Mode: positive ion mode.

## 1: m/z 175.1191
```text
60.0560,72
70.0654,100 <C4H8N+>
72.0810,51 <C4H10N+>
112.0870,10 <C5H10N3+ (loss of CH5NO2)>
114.0551,6
116.0707,67 <C5H10NO2+ (loss of CH5N3)>
130.0977,31 <C5H12N3O+ (loss of CH3NO)>
157.1084,5 <C6H13N4O+ (loss of H2O)>
158.0924,22 <C6H12N3O2+ (loss of NH3)>
175.1191,79 <C6H15N4O2+ precursor>
```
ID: C6H14N4O2, seen as [M+H]+. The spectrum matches Arginine, N=C(N)NCCCC(N)C(=O)O (MSI level 2). Retention 0.3 min.

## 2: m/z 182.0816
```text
97.0761,8
113.9638,28
119.0493,28 <C8H7O+ (loss of CH5NO2)>
123.0442,20 <C7H7O2+ (loss of C2H5NO)>
131.9745,7
136.0760,100 <C8H10NO+ (loss of CH2O2)>
137.0793,10
147.0443,11 <C9H7O2+ (loss of H2O + NH3)>
165.0547,23 <C9H9O3+ (loss of NH3)>
182.0815,8 <C9H12NO3+ precursor>
```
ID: Formula C9H11NO3, ion [M+H]+. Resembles Tyrosine (O=C(O)C(N)Cc1ccc(O)cc1) but not peak for peak; possibly an isomer. Retention 0.5 min.

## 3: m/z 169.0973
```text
70.0654,50 <C4H8N+ (loss of C4H5NO2)>
86.0965,7 <C5H12N+ (loss of C3HNO2)>
93.0699,7 <C7H9+ (loss of CH4N2O2)>
98.0601,13 <C5H8NO+ (loss of C3H5NO)>
100.1120,14
111.0806,15 <C7H11O+ (loss of CH2N2O)>
125.1075,7 <C7H13N2+ (loss of CO2)>
128.0194,10
141.1026,9 <C7H13N2O+ (loss of CO)>
169.0972,100 <C8H13N2O2+ precursor>
```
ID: Composition C8H13N2O2+; not identified further. Retention 0.7 min.

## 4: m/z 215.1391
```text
81.0336,62 <C5H5O+>
86.0965,39 <C5H12N+>
113.0711,13 <C5H9N2O+>
141.0662,25 <C6H9N2O2+ (loss of C4H10O)>
141.1026,53 <C7H13N2O+ (loss of C3H6O2)>
141.1389,18 <C8H17N2+ (loss of C2H2O3)>
169.1336,100 <C9H17N2O+ (loss of CH2O2)>
187.1444,13 <C9H19N2O2+ (loss of CO)>
197.1289,48 <C10H17N2O2+ (loss of H2O)>
215.1391,34 <C10H19N2O3+ precursor>
```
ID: C10H19N2O3+; most likely C10H18N2O3 as [M+H]+. No structure assigned. Retention 0.7 min.
Ranked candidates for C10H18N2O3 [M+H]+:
  CC(C)CC1NC(=O)C(C(C)O)NC1=O (0.23)
  3-butan-2-yl-6-(1-hydroxyethyl)piperazine-2,5-dione, CCC(C)C1NC(=O)C(C(C)O)NC1=O (in silico) (0.10)
  CC(C)CC1NC(C(C)C(=O)O)NC1=O (0.03)
  none of these (0.64)

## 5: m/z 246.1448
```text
70.0654,44 <C4H8N+>
84.0809,19 <C5H10N+>
86.0965,100 <C5H12N+>
87.0553,14 <C3H7N2O+>
115.0503,11 <C4H7N2O2+>
120.0811,9 <C8H10N+>
129.1024,17 <C6H13N2O+>
132.1022,49 <C6H14NO2+>
144.0811,12
201.1239,27 <C9H17N2O3+ (loss of CH3NO)>
```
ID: C10H20N3O4+; most likely C10H19N3O4 as [M+H]+. No structure assigned. Retention 0.8 min.
Ranked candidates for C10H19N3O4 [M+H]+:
  Gly-Gly-Ile, CCC(C)C(NC(=O)CNC(=O)CN)C(=O)O (0.11)
  Gly-Gly-Leu, CC(C)CC(NC(=O)CNC(=O)CN)C(=O)O (0.07)
  none of these (0.82)

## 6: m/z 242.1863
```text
70.0654,18 <C4H8N+>
84.0809,27 <C5H10N+>
86.0965,26 <C5H12N+>
113.1075,6 <C6H13N2+>
129.1026,13 <C6H13N2O+>
141.1026,18 <C7H13N2O+>
197.1652,23 <C11H21N2O+ (loss of CH3NO)>
225.1598,100 <C12H21N2O2+ (loss of NH3)>
226.1632,12
242.1863,63 <C12H24N3O2+ precursor>
```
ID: C12H24N3O2+; most likely C12H23N3O2 as [M+H]+. No structure assigned. Retention 0.8 min.
Ranked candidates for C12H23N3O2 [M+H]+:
  3-(4-aminobutyl)-6-(2-methylpropyl)piperazine-2,5-dione, CC(C)CC1NC(=O)C(CCCCN)NC1=O (0.40)
  3-(4-aminobutyl)-6-[(2S)-butan-2-yl]piperazine-2,5-dione, CCC(C)C1NC(=O)C(CCCCN)NC1=O (in silico) (0.10)
  none of these (0.50)

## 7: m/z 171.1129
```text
72.0447,6 <C3H6NO+ (loss of C5H9NO)>
72.0810,100 <C4H10N+ (loss of C4H5NO2)>
73.0844,4
98.0965,36 <C6H12N+ (loss of C2H3NO2)>
100.0757,11 <C5H10NO+ (loss of C3H5NO)>
100.1121,11 <C6H14N+ (loss of C2HNO2)>
126.0916,29 <C7H12NO+ (loss of CH3NO)>
143.1181,28 <C7H15N2O+ (loss of CO)>
148.9771,7
171.1128,49 <C8H15N2O2+ precursor>
```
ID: Composition C8H15N2O2+; not identified further. Retention 0.9 min.

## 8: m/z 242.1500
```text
69.0702,7 <C5H9+>
84.0445,32 <C4H6NO+>
84.0809,7 <C5H10N+>
86.0965,66 <C5H12N+>
129.0661,45 <C5H9N2O2+>
169.1337,5 <C9H17N2O+ (loss of C2H3NO2)>
197.1289,100 <C10H17N2O2+ (loss of CH3NO)>
198.1325,11
225.1234,65 <C11H17N2O3+ (loss of NH3)>
226.1270,8
```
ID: Composition C11H20N3O3+; not identified further. Class: Carboxylic acids and derivatives. Retention 1.1 min.

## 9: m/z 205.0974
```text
109.0649,22
118.0653,8 <C8H8N+ (loss of C3H5NO2)>
123.0807,5
144.0810,13 <C10H10N+ (loss of CH3NO2)>
146.0602,76 <C9H8NO+ (loss of C2H5NO)>
147.0635,7
159.0917,9 <C10H11N2+ (loss of CH2O2)>
169.0860,13
188.0709,100 <C11H10NO2+ (loss of NH3)>
189.0742,14
```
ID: Formula C11H12N2O2, ion [M+H]+. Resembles Tryptophan (NC(Cc1c[nH]c2ccccc12)C(=O)O) but not peak for peak; possibly an isomer. The spectrum does not separate it from O=C(O)CNCc1c[nH]c2ccccc12. Retention 1.2 min.

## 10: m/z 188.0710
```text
72.0811,26
81.0700,11
109.0649,33
118.0652,20 <C8H8N+ (loss of C3H2O2)>
123.0806,8
144.0810,17 <C10H10N+ (loss of CO2)>
144.1021,27
146.0602,100 <C9H8NO+ (loss of C2H2O)>
147.0635,9
188.0709,27 <C11H10NO2+ precursor>
```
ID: Composition C11H10NO2+; not identified further. Retention 1.2 min.

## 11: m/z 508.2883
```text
70.0654,83 <C4H8N+>
86.0965,47 <C5H12N+>
110.0714,59 <C5H8N3+>
166.0612,42 <C7H8N3O2+>
207.1246,23 <C10H15N4O+>
227.1140,51 <C9H15N4O3+>
235.1190,100
237.0983,24 <C10H13N4O3+>
306.1566,22 <C14H20N5O3+>
324.1665,94 <C14H22N5O4+>
```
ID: C23H38N7O6+; most likely C23H37N7O6 as [M+H]+. No structure assigned. Retention 1.3 min.
Ranked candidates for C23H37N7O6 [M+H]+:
  CC(C)CC(NC(=O)C(C)N)C(=O)N1CCCC1C(=O)NC(Cc1c[nH]cn1)C(=O)NC(C)C(=O)O (0.28)
  CCC(C)C(NC(=O)C(C)N)C(=O)N1CCCC1C(=O)NC(Cc1cnc[nH]1)C(=O)NC(C)C(=O)O (in silico) (0.08)
  none of these (0.64)

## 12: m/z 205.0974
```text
70.0654,5
118.0652,9 <C8H8N+ (loss of C3H5NO2)>
132.0811,6 <C9H10N+ (loss of C2H3NO2)>
136.0760,15
144.0809,12 <C10H10N+ (loss of CH3NO2)>
146.0602,88 <C9H8NO+ (loss of C2H5NO)>
147.0634,10
159.0914,7 <C10H11N2+ (loss of CH2O2)>
188.0708,100 <C11H10NO2+ (loss of NH3)>
189.0741,12
```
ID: Level 2: Tryptophan | C11H12N2O2 | [M+H]+ | c1(CC(N)C(=O)O)c[nH]c2ccccc12 The isomer O=C(O)CNCc1c[nH]c2ccccc12 fits about as well. Retention 1.4 min.

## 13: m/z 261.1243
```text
70.0654,100 <C4H8N+>
86.0965,9
107.0492,33 <C7H7O+>
136.0760,75 <C8H10NO+>
155.0817,21 <C7H11N2O2+>
169.1335,9
197.1289,98
198.1324,10
233.1284,16
261.1234,100 <C14H17N2O3+ precursor>
```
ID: [M+H]+ of C14H16N2O3. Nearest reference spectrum cyclo(tyrosyl-prolyl), O=C1C(Cc2ccc(O)cc2)N=C(O)C2CCCN12; the fit is partial, so an isomer is as likely. Retention 1.5 min.

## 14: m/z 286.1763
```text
70.0654,40 <C4H8N+>
72.0810,16 <C4H10N+>
84.0809,11 <C5H10N+>
86.0965,100 <C5H12N+>
116.0708,66 <C5H10NO2+>
127.0871,8 <C6H11N2O+>
132.1021,13 <C6H14NO2+>
142.1230,14 <C8H16NO+>
143.1180,23 <C7H15N2O+>
155.0452,17 <C6H7N2O3+>
```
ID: C13H24N3O4+; most likely C13H23N3O4 as [M+H]+. No structure assigned. Retention 1.6 min.
Ranked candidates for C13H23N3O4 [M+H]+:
  Gly-Ile-Pro, CCC(C)C(NC(=O)CN)C(=O)N1CCCC1C(=O)O (0.46)
  Gly-Leu-Pro, CC(C)CC(NC(=O)CN)C(=O)N1CCCC1C(=O)O (0.04)
  none of these (0.50)

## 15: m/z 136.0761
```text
91.0542,100 <C7H7+ (loss of CH3NO)>
92.0577,8
118.0653,3
119.0492,3
128.9510,3
136.0760,28 <C8H10NO+ precursor>
```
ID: Composition C8H10NO+; not identified further. Retention 1.8 min.

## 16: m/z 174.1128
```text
57.0339,8 <C3H5O+>
58.0655,3
72.0810,100 <C4H10N+>
73.0844,4
86.0965,79 <C5H12N+ (loss of C3H4O3)>
104.0707,3
118.0863,32 <C5H12NO2+ (loss of C3H4O)>
128.1072,15 <C7H14NO+ (loss of CH2O2)>
129.1024,6
132.1021,17 <C6H14NO2+ (loss of C2H2O)>
```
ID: C8H16NO3+; most likely C8H15NO3 as [M+H]+. No structure assigned. Retention 2.1 min.
Ranked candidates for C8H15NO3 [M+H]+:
  3-methyl-2-(propanoylamino)butanoic acid, CCC(=O)NC(C(=O)O)C(C)C (0.30)
  2-(propanoylamino)pentanoic acid, CCCC(NC(=O)CC)C(=O)O (0.08)
  none of these (0.62)

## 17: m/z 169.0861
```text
69.0338,23 <C4H5O+>
81.0700,12 <C6H9+ (loss of C3H4O3)>
85.0649,11 <C5H9O+ (loss of C4H4O2)>
99.0805,18 <C6H11O+ (loss of C3H2O2)>
109.0649,49 <C7H9O+ (loss of C2H4O2)>
111.0442,100 <C6H7O2+ (loss of C3H6O)>
123.0806,54 <C8H11O+ (loss of CH2O2)>
127.0756,61 <C7H11O2+ (loss of C2H2O)>
151.0755,19 <C9H11O2+ (loss of H2O)>
169.0860,54 <C9H13O3+ precursor>
```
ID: Composition C9H13O3+; not identified further. Retention 2.1 min.
Ranked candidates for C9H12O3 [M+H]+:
  3-methyl-2-(3-oxobutyl)-2H-furan-5-one, CC(=O)CCC1OC(=O)C=C1C (0.17)
  Epoxyoxophorone, CC1(C)CC(=O)C2OC2(C)C1=O (0.04)
  2-(3-oxobutyl)cyclopentane-1,3-dione, CC(=O)CCC1C(=O)CCC1=O (0.03)
  CC(=O)CCC1=C(C)COC1=O (in silico) (0.03)
  none of these (0.73)

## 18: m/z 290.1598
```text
59.0496,29 <C3H7O+>
86.0965,64 <C5H12N+>
97.0648,27 <C6H9O+>
101.0598,34 <C5H9O2+>
109.0650,47 <C7H9O+>
123.0806,28 <C8H11O+>
127.0756,33 <C7H11O2+>
131.0705,88 <C6H11O3+>
132.0115,43
169.0859,100 <C9H13O3+>
```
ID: Ion formula probably C13H24NO6+. Retention 2.6 min.

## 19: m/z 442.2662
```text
70.0654,100 <C4H8N+>
72.0810,13 <C4H10N+>
84.0808,7 <C5H10N+>
86.0965,25 <C5H12N+>
127.0868,6 <C6H11N2O+>
129.1024,19 <C6H13N2O+>
155.0815,28 <C7H11N2O2+>
189.1236,5 <C8H17N2O3+>
286.1759,78 <C13H24N3O4+>
287.1795,13
```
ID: C20H36N5O6+; most likely C20H35N5O6 as [M+H]+. No structure assigned. Retention 2.6 min.

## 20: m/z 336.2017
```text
70.0655,27
86.0965,66
95.0855,23 <C7H11+>
97.0649,100 <C6H9O+>
99.0441,26 <C5H7O2+>
101.0598,78 <C5H9O2+>
109.0649,28 <C7H9O+>
115.0755,71 <C6H11O2+>
123.0807,56 <C8H11O+>
125.0599,26 <C7H9O2+>
```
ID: Composition C15H30NO7+; not identified further. Retention 2.7 min.

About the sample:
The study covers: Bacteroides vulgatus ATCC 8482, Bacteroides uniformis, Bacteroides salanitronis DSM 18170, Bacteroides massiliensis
Mass spectrometer: Q Exactive
Preparation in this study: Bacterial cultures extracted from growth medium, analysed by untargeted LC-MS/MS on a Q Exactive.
Run details: treatment: bile acids added; strain: Fusobacterium mortiferum; material: bacterial culture; time: 72 h
Project: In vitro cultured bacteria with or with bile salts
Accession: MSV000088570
